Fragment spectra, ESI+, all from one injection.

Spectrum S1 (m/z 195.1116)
68.049:2 89.039:3 91.053:2 105.031:3 105.069:2 107.059:6[C6H7N2+ loss of C4H8O2] 108.067:5 117.032:4 121.075:9[C7H9N2+ loss of C3H6O2] 122.082:13 123.090:23[C7H11N2+ loss of C3H4O2] 133.075:3 134.081:4 135.090:7[C8H11N2+ loss of C2H4O2] 136.050:2 136.098:6 137.061:2 138.066:3 139.083:3 145.026:2 147.092:3 148.099:2 149.056:2 149.106:100[C9H13N2+ loss of CH2O2] 150.108:7 177.052:2 177.102:3 193.097:2
Best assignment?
Ion C10H15N2O2+, likely [M+H]+ of C10H14N2O2; structure open. Class: Diazines. Estimated probability 0.94. RT = 2.6 min.
Structure candidates for C10H14N2O2 [M+H]+, most likely first: 4-(5,6-dimethylpyrazin-2-yl)butanoic acid, Cc1ncc(CCCC(=O)O)nc1C (0.10); Cc1cnc(C)c(CCCC(=O)O)n1 (in silico) (0.07); Cc1cnc(CCCC(=O)O)c(C)n1 (in silico) (0.04); other (0.79)

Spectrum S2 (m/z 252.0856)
89.037:11[C7H5+] 103.053:1 106.040:2 117.032:48[C8H5O+] 118.036:5 134.035:10 135.041:3 145.027:100[C9H5O2+] 146.031:8 149.059:30[C9H9O2+] 150.061:3 162.029:1 177.053:53[C10H9O3+ loss of C2H5NO2] 178.057:6 179.062:1
What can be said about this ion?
The ion is C12H14NO5+. Estimated probability 0.99. RT = 2.6 min

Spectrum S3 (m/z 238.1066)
93.069:7[C7H9+] 103.053:12[C8H7+] 105.070:8[C8H9+] 118.064:11[C8H8N+] 120.079:41[C8H10N+] 121.064:21[C8H9O+] 123.078:7[C8H11O+] 133.063:13[C9H9O+] 133.101:3 134.064:3 134.096:8[C9H12N+] 135.069:4 137.058:26[C8H9O2+] 138.059:4 149.055:3 150.090:100[C9H12NO+ loss of C3H4O3] 151.093:7 153.052:3 159.113:3 163.074:3 177.099:4 178.054:3 178.085:4[C10H12NO2+ loss of C2H4O2] 179.069:9[C10H11O3+ loss of C2H5NO]
Best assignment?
Ion C12H16NO4+, likely [M+H]+ of C12H15NO4; structure open. Estimated probability 0.97. RT = 3.1 min.
Structure candidates for C12H15NO4 [M+H]+, most likely first: N-Acetyl-O-methyltyrosine, COc1ccc(CC(NC(C)=O)C(=O)O)cc1 (0.30); other (0.70)

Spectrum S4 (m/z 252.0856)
89.037:10[C7H5+] 103.053:1 106.040:2 117.032:45[C8H5O+] 118.036:4 134.036:7 135.041:2 145.027:100[C9H5O2+] 146.031:9 148.112:1 149.058:32[C9H9O2+] 150.063:2 163.037:1 177.053:56[C10H9O3+ loss of C2H5NO2] 178.057:7
What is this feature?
The ion is C12H14NO5+. Estimated probability 0.99. RT = 2.6 min

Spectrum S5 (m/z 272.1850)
83.085:7[C6H11+] 84.077:1 85.027:100[C4H5O2+] 86.030:3 111.078:2 129.074:3 129.090:3 135.045:3 144.100:10[C7H14NO2+] 145.102:1 146.057:1 177.134:2 183.098:2 213.111:14[C11H17O4+ loss of C3H9N] 214.114:3 226.084:2 227.116:2 228.099:2 254.082:1 272.185:18[C14H26NO4+ precursor]
Annotation?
Fragments are those of a acylcarnitine. Mass fits CAR 7:1, C14H25NO4, as [M+H]+. The chain is known only by its carbons and double bonds. RT = 3.0 min

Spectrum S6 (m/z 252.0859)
89.037:7[C7H5+] 91.053:3 105.033:3 106.042:2 117.032:42[C8H5O+] 118.035:4 134.035:8 134.093:1 135.040:2 135.091:1 136.074:1 144.076:1 145.027:100[C9H5O2+] 146.030:7 147.095:1 148.111:2 149.059:25[C9H9O2+] 149.106:1 150.060:2 162.054:3 164.117:3 173.103:1 175.122:1 177.053:55[C10H9O3+ loss of C2H5NO2] 178.056:7 178.086:2 193.094:1
Best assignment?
The ion is C12H14NO5+. Estimated probability 0.99. RT = 2.6 min

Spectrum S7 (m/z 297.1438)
84.080:22[C5H10N+] 85.028:12[C4H5O2+] 105.068:8[C8H9+] 109.062:5 120.079:10[C8H10N+] 125.028:6 130.085:19[C6H12NO2+] 134.095:100[C9H12N+] 135.098:14 136.075:8[C8H10NO+] 146.095:12[C10H12N+] 148.112:15 149.106:6[C9H13N2+] 150.090:50[C9H12NO+] 151.092:14 167.062:10 174.090:10[C11H12NO+] 192.103:55 193.105:12 197.127:17[C10H17N2O2+] 200.072:15 209.129:8 213.122:15[C10H17N2O3+ loss of C4H4O2] 239.138:5[C12H19N2O3+ loss of C2H2O2] 251.136:9[C13H19N2O3+ loss of CH2O2] 255.135:16 279.121:6 297.144:11[C14H21N2O5+ precursor]
Best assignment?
Ion C14H21N2O5+, likely [M+H]+ of C14H20N2O5; structure open. Estimated probability 0.90. RT = 2.8 min

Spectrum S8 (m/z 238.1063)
91.055:6 103.053:14[C8H7+] 105.038:6 108.076:6 109.063:7[C7H9O+] 118.064:23[C8H8N+] 119.070:7 120.079:29[C8H10N+] 121.061:14 133.063:15[C9H9O+] 135.064:9[C5H11O4+] 137.059:50[C8H9O2+] 148.074:6[C9H10NO+ loss of C3H6O3] 149.055:6 149.080:6[C6H13O4+ loss of C6H3N] 150.090:100[C9H12NO+ loss of C3H4O3] 151.092:11 161.058:5[C10H9O2+ loss of C2H7NO2] 179.069:8[C10H11O3+ loss of C2H5NO] 180.103:5 193.080:6
What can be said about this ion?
Ion C12H16NO4+, likely [M+H]+ of C12H15NO4; structure open. Class: Carboxylic acids and derivatives. Estimated probability 0.98. RT = 3.0 min.
Structure candidates for C12H15NO4 [M+H]+, most likely first: N-Acetyl-O-methyltyrosine, COc1ccc(CC(NC(C)=O)C(=O)O)cc1 (0.30); other (0.70)

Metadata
Species: Homo sapiens
Mass spectrometer: maXis
Sample: material: urine; treatment: storage in freezer for 3 months
Data set: Urine Storage Study 5.16.22
